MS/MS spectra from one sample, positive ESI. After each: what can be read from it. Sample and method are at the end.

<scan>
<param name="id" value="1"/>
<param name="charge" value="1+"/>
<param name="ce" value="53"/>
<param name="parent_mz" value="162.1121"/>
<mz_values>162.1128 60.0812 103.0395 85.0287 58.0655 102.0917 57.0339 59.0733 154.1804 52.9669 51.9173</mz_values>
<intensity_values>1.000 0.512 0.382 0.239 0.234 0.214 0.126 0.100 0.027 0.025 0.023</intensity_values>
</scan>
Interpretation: Ion formula C7H16NO3+; adduct and structure open. Class: Organonitrogen compounds. Estimated probability 1.00. Retention 12.1 min.
Annotated peaks: 162.1128 = C7H16NO3+ (precursor); 103.0395 = C4H7O3+ (C3H9N lost); 102.0917 = C5H12NO+ (C2H4O2 lost); 85.0287 = C4H5O2+ (C3H11NO lost); 60.0812 = C3H10N+; 58.0655 = C3H8N+; 57.0339 = C3H5O+

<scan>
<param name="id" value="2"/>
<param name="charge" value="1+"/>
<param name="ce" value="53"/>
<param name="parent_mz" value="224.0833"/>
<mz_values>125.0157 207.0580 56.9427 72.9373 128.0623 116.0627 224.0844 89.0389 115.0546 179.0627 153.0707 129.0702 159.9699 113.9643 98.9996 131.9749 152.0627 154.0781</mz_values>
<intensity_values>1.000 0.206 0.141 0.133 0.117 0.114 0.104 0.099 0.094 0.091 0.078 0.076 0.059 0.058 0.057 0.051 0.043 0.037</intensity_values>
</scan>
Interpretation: Ion formula C12H15ClNO+; adduct and structure open. Class: Benzene and substituted derivatives. Estimated probability 1.00. Retention 12.3 min.
Annotated peaks: 224.0844 = C12H15ClNO+ (precursor); 207.0580 = C12H12ClO+ (NH3 lost); 179.0627 = C11H12Cl+ (CH3NO lost); 129.0702 = C10H9+ (C2H6ClNO lost); 128.0623 = C10H8+•; 125.0157 = C7H6Cl+ (C5H9NO lost); 116.0627 = C9H8+•; 115.0546 = C9H7+; 98.9996 = C5H4Cl+; 89.0389 = C7H5+

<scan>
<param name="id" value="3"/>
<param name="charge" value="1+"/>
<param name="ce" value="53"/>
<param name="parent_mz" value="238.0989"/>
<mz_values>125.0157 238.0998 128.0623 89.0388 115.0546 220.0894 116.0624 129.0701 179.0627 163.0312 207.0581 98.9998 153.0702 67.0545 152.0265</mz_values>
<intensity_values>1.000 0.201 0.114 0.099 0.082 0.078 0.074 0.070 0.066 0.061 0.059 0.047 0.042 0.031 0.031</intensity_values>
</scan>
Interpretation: [M+H]+ of Ketamine (C13H16ClNO); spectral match. CNC1(c2ccccc2Cl)CCCCC1=O Regioisomers cannot be ruled out by MS2. Compound class: Benzenoids / Benzene and substituted derivatives. Retention 12.3 min.
Annotated peaks: 238.0998 = C13H17ClNO+ (precursor); 163.0312 = C10H8Cl+ (C3H9NO lost); 152.0265 = C8H7ClN+ (C5H10O lost); 129.0701 = C10H9+; 128.0623 = C10H8+•; 125.0157 = C7H6Cl+ chlorobenzyl; 115.0546 = C9H7+; 98.9998 = C5H4Cl+; 89.0388 = C7H5+; 67.0545 = C5H7+

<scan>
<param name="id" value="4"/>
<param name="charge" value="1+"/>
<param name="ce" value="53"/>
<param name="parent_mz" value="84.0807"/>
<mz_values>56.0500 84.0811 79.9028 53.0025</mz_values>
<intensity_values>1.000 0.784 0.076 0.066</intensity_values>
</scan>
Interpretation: Ion formula C5H10N+; adduct and structure open. Estimated probability 0.99. Retention 12.3 min.
Annotated peaks: 84.0811 = C5H10N+ (precursor); 56.0500 = C3H6N+ (C2H4 lost)
Structure candidates for C5H9N [M+H]+, most likely first: 7% 1-methyl-1-azaspiro[2.2]pentane, CN1CC12CC2; 4% 2-Methylbutyronitrile, CCC(C)C#N; 4% N-ethylcyclopropen-1-amine, CCNC1=CC1; 85% none of these

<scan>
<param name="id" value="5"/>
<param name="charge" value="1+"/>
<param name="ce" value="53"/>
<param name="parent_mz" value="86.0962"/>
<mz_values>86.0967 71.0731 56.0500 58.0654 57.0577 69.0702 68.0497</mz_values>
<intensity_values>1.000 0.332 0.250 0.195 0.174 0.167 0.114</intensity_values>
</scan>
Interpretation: Ion formula C5H12N+; adduct and structure open. Estimated probability 1.00. Retention 12.4 min.
Annotated peaks: 86.0967 = C5H12N+ (precursor); 69.0702 = C5H9+ (NH3 lost); 58.0654 = C3H8N+ (C2H4 lost); 56.0500 = C3H6N+ (C2H6 lost)

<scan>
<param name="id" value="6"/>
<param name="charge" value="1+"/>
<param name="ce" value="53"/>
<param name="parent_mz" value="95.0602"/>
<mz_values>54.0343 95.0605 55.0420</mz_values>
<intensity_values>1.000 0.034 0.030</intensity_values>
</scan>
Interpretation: Ion formula C5H7N2+; adduct and structure open. Estimated probability 0.97. Retention 12.4 min.
Annotated peaks: 95.0605 = C5H7N2+ (precursor); 54.0343 = C3H4N+ (C2H3N lost)

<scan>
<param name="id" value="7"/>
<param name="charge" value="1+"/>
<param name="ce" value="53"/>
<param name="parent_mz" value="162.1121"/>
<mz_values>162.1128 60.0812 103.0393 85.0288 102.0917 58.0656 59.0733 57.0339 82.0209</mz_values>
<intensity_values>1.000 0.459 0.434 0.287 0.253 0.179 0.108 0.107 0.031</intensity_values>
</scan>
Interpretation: Ion formula C7H16NO3+; adduct and structure open. Estimated probability 1.00. Retention 12.5 min.
Annotated peaks: 162.1128 = C7H16NO3+ (precursor); 103.0393 = C4H7O3+ (C3H9N lost); 102.0917 = C5H12NO+ (C2H4O2 lost); 85.0288 = C4H5O2+ (C3H11NO lost); 60.0812 = C3H10N+; 58.0656 = C3H8N+; 57.0339 = C3H5O+

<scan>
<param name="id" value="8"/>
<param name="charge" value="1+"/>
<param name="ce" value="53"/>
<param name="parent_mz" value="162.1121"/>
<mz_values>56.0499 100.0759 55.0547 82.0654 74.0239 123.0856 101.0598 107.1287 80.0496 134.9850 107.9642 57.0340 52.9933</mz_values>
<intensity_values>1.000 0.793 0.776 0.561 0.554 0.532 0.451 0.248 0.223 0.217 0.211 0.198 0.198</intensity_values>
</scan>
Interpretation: Ion formula C7H16NO3+; adduct and structure open. Estimated probability 1.00. Retention 12.5 min.
Annotated peaks: 101.0598 = C5H9O2+ (C2H7NO lost); 100.0759 = C5H10NO+ (C2H6O2 lost); 82.0654 = C5H8N+ (C2H8O3 lost); 80.0496 = C5H6N+ (C2H10O3 lost); 74.0239 = C2H4NO2+ (C5H12O lost); 57.0340 = C3H5O+; 56.0499 = C3H6N+; 55.0547 = C4H7+

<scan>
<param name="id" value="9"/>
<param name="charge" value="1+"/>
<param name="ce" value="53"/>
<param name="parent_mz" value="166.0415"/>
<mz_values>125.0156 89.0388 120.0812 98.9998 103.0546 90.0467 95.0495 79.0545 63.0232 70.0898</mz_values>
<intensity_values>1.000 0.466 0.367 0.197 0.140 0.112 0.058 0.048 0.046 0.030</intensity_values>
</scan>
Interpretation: Ion formula C9H9ClN+; adduct and structure open. Class: Benzene and substituted derivatives. Estimated probability 0.99. Retention 12.5 min.
Annotated peaks: 125.0156 = C7H6Cl+ (C2H3N lost); 103.0546 = C8H7+ (CH2ClN lost); 98.9998 = C5H4Cl+ (C4H5N lost); 90.0467 = C7H6+•; 89.0388 = C7H5+ (C2H4ClN lost); 79.0545 = C6H7+ (C3H2ClN lost); 63.0232 = C5H3+

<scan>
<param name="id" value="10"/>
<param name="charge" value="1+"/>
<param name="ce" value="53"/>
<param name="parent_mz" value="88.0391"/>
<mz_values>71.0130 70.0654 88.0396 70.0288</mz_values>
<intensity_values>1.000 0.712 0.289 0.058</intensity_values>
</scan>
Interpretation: Ion formula C3H6NO2+; adduct and structure open. Estimated probability 1.00. Retention 12.5 min.
Annotated peaks: 88.0396 = C3H6NO2+ (precursor); 71.0130 = C3H3O2+ (NH3 lost); 70.0288 = C3H4NO+ (H2O lost)

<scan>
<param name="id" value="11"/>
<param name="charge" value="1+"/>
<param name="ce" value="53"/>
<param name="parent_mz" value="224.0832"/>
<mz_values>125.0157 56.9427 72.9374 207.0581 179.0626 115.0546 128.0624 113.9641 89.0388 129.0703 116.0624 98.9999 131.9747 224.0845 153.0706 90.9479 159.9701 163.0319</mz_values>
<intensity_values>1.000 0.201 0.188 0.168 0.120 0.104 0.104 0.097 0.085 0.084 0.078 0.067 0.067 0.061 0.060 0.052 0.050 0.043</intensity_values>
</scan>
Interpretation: Ion formula C12H15ClNO+; adduct and structure open. Class: Benzene and substituted derivatives. Estimated probability 1.00. Retention 12.6 min.
Annotated peaks: 224.0845 = C12H15ClNO+ (precursor); 207.0581 = C12H12ClO+ (NH3 lost); 179.0626 = C11H12Cl+ (CH3NO lost); 163.0319 = C10H8Cl+ (C2H7NO lost); 129.0703 = C10H9+ (C2H6ClNO lost); 128.0624 = C10H8+•; 125.0157 = C7H6Cl+ (C5H9NO lost); 115.0546 = C9H7+; 98.9999 = C5H4Cl+; 89.0388 = C7H5+

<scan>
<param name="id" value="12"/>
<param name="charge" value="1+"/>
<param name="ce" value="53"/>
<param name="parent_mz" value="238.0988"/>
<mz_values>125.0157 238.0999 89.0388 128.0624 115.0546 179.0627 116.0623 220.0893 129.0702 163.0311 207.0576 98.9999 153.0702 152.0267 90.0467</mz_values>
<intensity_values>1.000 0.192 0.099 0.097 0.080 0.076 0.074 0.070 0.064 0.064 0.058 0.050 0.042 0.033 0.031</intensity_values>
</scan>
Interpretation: Level 2: Ketamine | C13H16ClNO | [M+H]+ | CNC1(c2ccccc2Cl)CCCCC1=O Regioisomers cannot be ruled out by MS2. (Benzenoids / Benzene and substituted derivatives). Retention 12.7 min.
Annotated peaks: 238.0999 = C13H17ClNO+ (precursor); 163.0311 = C10H8Cl+ (C3H9NO lost); 152.0267 = C8H7ClN+ (C5H10O lost); 129.0702 = C10H9+; 125.0157 = C7H6Cl+ chlorobenzyl; 115.0546 = C9H7+; 98.9999 = C5H4Cl+; 89.0388 = C7H5+

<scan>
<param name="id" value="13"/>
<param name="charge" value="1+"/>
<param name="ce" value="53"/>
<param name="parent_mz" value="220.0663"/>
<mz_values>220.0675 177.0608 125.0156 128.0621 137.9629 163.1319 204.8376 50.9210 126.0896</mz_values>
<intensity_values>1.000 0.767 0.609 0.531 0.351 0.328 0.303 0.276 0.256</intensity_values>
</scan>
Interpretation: No confident match or formula. Retention 12.7 min.

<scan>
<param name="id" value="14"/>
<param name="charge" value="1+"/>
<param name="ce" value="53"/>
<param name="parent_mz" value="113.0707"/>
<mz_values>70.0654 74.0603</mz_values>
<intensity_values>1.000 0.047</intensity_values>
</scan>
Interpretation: Ion formula C5H9N2O+; adduct and structure open. Estimated probability 0.90. Retention 12.7 min.
Annotated peaks: 74.0603 = C3H8NO+ (C2HN lost); 70.0654 = C4H8N+ (HNCO lost)

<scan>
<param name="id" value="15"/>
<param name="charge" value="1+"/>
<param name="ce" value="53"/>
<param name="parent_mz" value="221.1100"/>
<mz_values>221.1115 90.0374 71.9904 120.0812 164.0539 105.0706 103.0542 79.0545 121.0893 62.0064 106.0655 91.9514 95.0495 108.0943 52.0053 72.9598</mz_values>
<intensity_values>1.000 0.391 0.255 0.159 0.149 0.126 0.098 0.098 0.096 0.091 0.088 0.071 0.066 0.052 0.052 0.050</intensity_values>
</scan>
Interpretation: C12H16N2S, [M+H]+: Xylazine or an isomer (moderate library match). Cc1cccc(C)c1NC1=NCCCS1. (Benzenoids > Benzene and substituted derivatives). Retention 12.8 min.
Annotated peaks: 221.1115 = C12H17N2S+ (precursor); 164.0539 = C9H10NS+ (C3H7N lost); 121.0893 = C8H11N+•; 120.0812 = C8H10N+; 106.0655 = C7H8N+; 105.0706 = C8H9+; 103.0542 = C8H7+; 90.0374 = C3H8NS+; 79.0545 = C6H7+; 71.9904 = C2H2NS+; 62.0064 = CH4NS+

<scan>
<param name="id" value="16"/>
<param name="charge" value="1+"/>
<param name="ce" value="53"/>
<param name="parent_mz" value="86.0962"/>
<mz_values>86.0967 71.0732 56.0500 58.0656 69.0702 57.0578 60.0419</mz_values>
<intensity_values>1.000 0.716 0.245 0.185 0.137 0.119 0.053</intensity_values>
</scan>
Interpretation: Ion formula C5H12N+; adduct and structure open. Estimated probability 1.00. Retention 12.8 min.
Annotated peaks: 86.0967 = C5H12N+ (precursor); 69.0702 = C5H9+ (NH3 lost); 58.0656 = C3H8N+ (C2H4 lost); 56.0500 = C3H6N+ (C2H6 lost)

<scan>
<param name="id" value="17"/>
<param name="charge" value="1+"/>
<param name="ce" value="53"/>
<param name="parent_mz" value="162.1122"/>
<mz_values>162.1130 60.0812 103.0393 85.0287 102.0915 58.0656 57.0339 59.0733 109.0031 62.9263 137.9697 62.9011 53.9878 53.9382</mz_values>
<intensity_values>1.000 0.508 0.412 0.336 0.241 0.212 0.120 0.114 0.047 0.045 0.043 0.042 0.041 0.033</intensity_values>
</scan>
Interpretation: Ion formula C7H16NO3+; adduct and structure open. Class: Organonitrogen compounds. Estimated probability 1.00. Retention 12.9 min.
Annotated peaks: 162.1130 = C7H16NO3+ (precursor); 103.0393 = C4H7O3+ (C3H9N lost); 102.0915 = C5H12NO+ (C2H4O2 lost); 85.0287 = C4H5O2+ (C3H11NO lost); 60.0812 = C3H10N+; 58.0656 = C3H8N+; 57.0339 = C3H5O+

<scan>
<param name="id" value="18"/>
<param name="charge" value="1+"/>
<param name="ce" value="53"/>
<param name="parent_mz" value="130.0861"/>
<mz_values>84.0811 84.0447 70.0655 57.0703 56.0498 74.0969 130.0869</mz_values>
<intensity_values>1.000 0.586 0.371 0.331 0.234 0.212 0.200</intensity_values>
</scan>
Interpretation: C6H12NO2+; most likely C6H11NO2 as [M+H]+. No structure assigned. Class: Carboxylic acids and derivatives. Estimated probability 0.95. Retention 12.9 min.
Annotated peaks: 130.0869 = C6H12NO2+ (precursor); 84.0811 = C5H10N+ (CH2O2 lost); 84.0447 = C4H6NO+ (C2H6O lost); 74.0969 = C4H12N+ (C2O2 lost); 70.0655 = C4H8N+ (C2H4O2 lost); 57.0703 = C4H9+ (C2H3NO2 lost); 56.0498 = C3H6N+ (C3H6O2 lost)
Structure candidates for C6H11NO2 [M+H]+, most likely first: 33% Pipecolic acid, O=C(O)C1CCCCN1; 67% none of these

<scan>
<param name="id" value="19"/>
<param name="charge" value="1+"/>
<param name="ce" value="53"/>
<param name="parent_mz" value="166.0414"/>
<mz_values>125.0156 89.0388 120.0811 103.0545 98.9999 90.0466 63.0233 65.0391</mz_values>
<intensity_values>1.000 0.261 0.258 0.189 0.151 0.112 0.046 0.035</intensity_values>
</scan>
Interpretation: Ion formula C9H9ClN+; adduct and structure open. Class: Benzene and substituted derivatives. Estimated probability 0.99. Retention 12.9 min.
Annotated peaks: 125.0156 = C7H6Cl+ (C2H3N lost); 103.0545 = C8H7+ (CH2ClN lost); 98.9999 = C5H4Cl+ (C4H5N lost); 90.0466 = C7H6+•; 89.0388 = C7H5+ (C2H4ClN lost); 63.0233 = C5H3+

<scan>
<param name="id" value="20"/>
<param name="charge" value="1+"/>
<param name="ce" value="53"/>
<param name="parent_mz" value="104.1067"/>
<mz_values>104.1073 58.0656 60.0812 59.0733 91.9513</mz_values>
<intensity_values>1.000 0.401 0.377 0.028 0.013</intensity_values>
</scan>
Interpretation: C5H14NO, seen as [M]+; assigned to Choline, C[N+](C)(C)CCO. Class: Organonitrogen compounds. Estimated probability 0.92. Retention 13.0 min.
Annotated peaks: 104.1073 = C5H14NO+ (precursor); 60.0812 = C3H10N+ protonated trimethylamine; 58.0656 = C3H8N+ dimethyliminium
Structure candidates for C5H14NO [M]+, most likely first: 92% Choline, C[N+](C)(C)CCO; 8% none of these

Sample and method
Species: Rattus norvegicus
Acquired on: Thermo Q Exactive Orbitrap
Preparation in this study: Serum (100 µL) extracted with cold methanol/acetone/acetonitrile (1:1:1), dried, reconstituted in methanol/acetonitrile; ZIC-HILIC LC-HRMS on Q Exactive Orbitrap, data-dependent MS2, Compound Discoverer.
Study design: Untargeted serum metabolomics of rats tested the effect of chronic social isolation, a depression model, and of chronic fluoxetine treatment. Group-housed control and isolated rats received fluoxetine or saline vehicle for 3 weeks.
Treatment: vehicle (saline)
Material: serum
Time: 3 weeks treatment
Health: control (group housed)
Study: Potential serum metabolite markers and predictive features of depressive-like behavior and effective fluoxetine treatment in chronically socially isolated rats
